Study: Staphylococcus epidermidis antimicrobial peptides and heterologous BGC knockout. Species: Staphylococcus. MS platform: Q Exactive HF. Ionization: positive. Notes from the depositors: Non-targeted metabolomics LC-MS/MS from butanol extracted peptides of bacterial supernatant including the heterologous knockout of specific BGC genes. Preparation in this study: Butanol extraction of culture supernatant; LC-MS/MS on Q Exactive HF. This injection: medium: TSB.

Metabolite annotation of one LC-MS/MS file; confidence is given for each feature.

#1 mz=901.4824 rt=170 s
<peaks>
70.066 100 C4H8N+
72.081 7 C4H10N+
86.097 11 C5H12N+
110.072 25 C5H8N3+
127.087 10 C6H11N2O+
148.076 15 C9H10NO+
155.081 27 C7H11N2O2+
183.149 16 C10H19N2O+
211.144 7 C11H19N2O2+
217.134 14 C13H17N2O+
219.150 17 C13H19N2O+
229.155 75 C11H21N2O3+
245.128 6 C14H17N2O2+
247.143 26 C12H17N5O+•
251.151 7 C12H19N4O2+
275.138 24 C13H17N5O2+•
286.175 12 C11H22N6O3+•
303.335 16
332.208 6 C16H30NO6+
350.217 8
372.195 9
383.229 40
</peaks>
Ion formula C47H65N8O10+; adduct and structure open. Class: Carboxylic acids and derivatives.

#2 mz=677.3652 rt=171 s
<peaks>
70.066 100 C4H8N+
86.097 4
120.081 9 C8H10N+
126.128 4
127.087 10 C6H11N2O+
155.082 11 C7H11N2O2+
183.149 9 C10H19N2O+
190.122 3
211.145 5 C11H19N2O2+
217.134 25 C13H17N2O+
229.155 25 C11H21N2O3+
245.129 3
284.141 3
302.150 10 C16H20N3O3+
303.329 3
376.221 3
421.219 5
</peaks>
C36H49N6O7+; most likely C36H48N6O7 as [M+H]+. No structure assigned.

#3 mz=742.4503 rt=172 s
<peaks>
70.066 100 C4H8N+
86.097 34 C5H12N+
120.081 14 C8H10N+
127.087 38 C6H11N2O+
155.081 43 C7H11N2O2+
183.149 79 C10H19N2O+
195.149 6 C11H19N2O+
211.144 58 C11H19N2O2+
217.134 14 C13H17N2O+
223.143 7
231.170 14 C11H23N2O3+
245.129 9 C14H17N2O2+
274.155 6
284.139 18 C16H18N3O2+
302.149 9
324.228 14 C17H30N3O3+
370.212 6
371.210 6
399.202 7 C20H31O8+
441.306 12
484.293 8
512.289 6 C27H38N5O5+
</peaks>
C38H60N7O8+; most likely C38H59N7O8 as [M+H]+. No structure assigned. Class: Polypeptides.
Ranked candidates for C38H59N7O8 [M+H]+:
CCC(C)C(NC(=O)C(NC(=O)C1CCCN1C(=O)C(Cc1ccccc1)NC(=O)C1CCCN1C(=O)CN)C(C)CC)C(=O)NC(C(=O)O)C(C)C: 0.48
CCC(C)C(NC(=O)C1CCCN1C(=O)C(Cc1ccccc1)NC(=O)C1CCCN1C(=O)CN)C(=O)NC(CC(C)C)C(=O)NC(C(=O)O)C(C)C: 0.12
other: 0.40

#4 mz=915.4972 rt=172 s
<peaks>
70.066 100 C4H8N+
98.097 17 C6H12N+
110.072 5 C5H8N3+
120.081 4
127.087 15 C6H11N2O+
155.081 37 C7H11N2O2+
162.091 63 C10H12NO+
183.149 6 C10H19N2O+
190.123 8 C12H16NO+
217.134 31 C13H17N2O+
229.155 99 C11H21N2O3+
240.171 4 C12H22N3O2+
245.129 11 C14H17N2O2+
252.135 5 C12H18N3O3+
261.160 77 C15H21N2O2+
286.176 26
289.154 48 C14H19N5O2+•
303.317 4
383.229 66
386.207 7
399.202 6 C20H31O8+
627.348 6
</peaks>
C48H67N8O10+; most likely C48H66N8O10 as [M+H]+. No structure assigned.

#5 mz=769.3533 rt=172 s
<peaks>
70.066 8 C4H8N+
86.097 3 C5H12N+
138.053 5 C5H9NNaO2+
204.063 4
253.095 6 C13H14N2NaO2+
280.107 7 C14H15N3NaO2+
281.093 3 C16H13N2O3+
299.101 3 C14H16N2NaO4+
301.117 10 C14H18N2NaO4+
303.349 4
366.180 8 C19H25N3NaO3+
394.174 3 C20H25N3NaO4+
398.170 7 C19H25N3NaO5+
412.187 13
414.200 3
463.235 3
508.252 3
509.236 25
511.248 3
626.296 28 C33H41N5NaO6+ (loss of C6H9NO3)
672.301 30 C34H43N5NaO8+ (loss of C5H7NO)
769.353 100 precursor
</peaks>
C39H50N6NaO9+; most likely C39H50N6O9 as [M+Na]+. No structure assigned. Class: Polypeptides.

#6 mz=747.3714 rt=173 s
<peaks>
70.066 100 C4H8N+
86.097 28 C5H12N+
116.071 10 C5H10NO2+
136.076 8 C8H10NO+
233.129 59 C13H17N2O2+
261.124 20 C14H17N2O3+
279.134 4
372.192 3
376.187 4
</peaks>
Ion formula C39H51N6O9+; adduct and structure open. Class: Polypeptides.

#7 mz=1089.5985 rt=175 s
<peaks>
86.097 9 C5H12N+
120.081 14 C8H10N+
127.087 18 C6H11N2O+
136.076 16 C8H10NO+
155.082 39 C7H11N2O2+
173.129 31 C8H17N2O2+
183.149 7
201.123 45 C9H17N2O3+
217.134 23 C13H17N2O+
229.155 100 C11H21N2O3+
233.128 7 C13H17N2O2+
245.129 16 C14H17N2O2+
261.122 10 C10H13N8O+
270.143 6
286.176 29 C11H22N6O3+•
300.191 19 C12H24N6O3+•
303.169 5 C13H19N8O+
383.229 84 C17H35O9+
408.191 8
530.299 6
627.349 12
790.409 10
</peaks>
C55H81N10O13+; most likely C55H80N10O13 as [M+H]+. No structure assigned.
Ranked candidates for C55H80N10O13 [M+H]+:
CCC(C)C(NC(=O)C1CCCN1C(=O)CNC(=O)C1CCCN1C(=O)C(Cc1ccccc1)NC(=O)C1CCCN1C(=O)C(Cc1ccc(O)cc1)NC(=O)C(NC(=O)C(CC(C)C)NC(=O)C(N)CO)C(C)C)C(=O)O: 0.49
other: 0.51

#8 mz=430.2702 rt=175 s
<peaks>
70.066 8 C4H8N+
124.112 100 C8H14N+
140.143 16 C9H18N+
174.128 16 C12H16N+
219.064 6
237.196 16
271.179 5
430.272 15 precursor
</peaks>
Ion formula C24H36N3O4+; adduct and structure open.
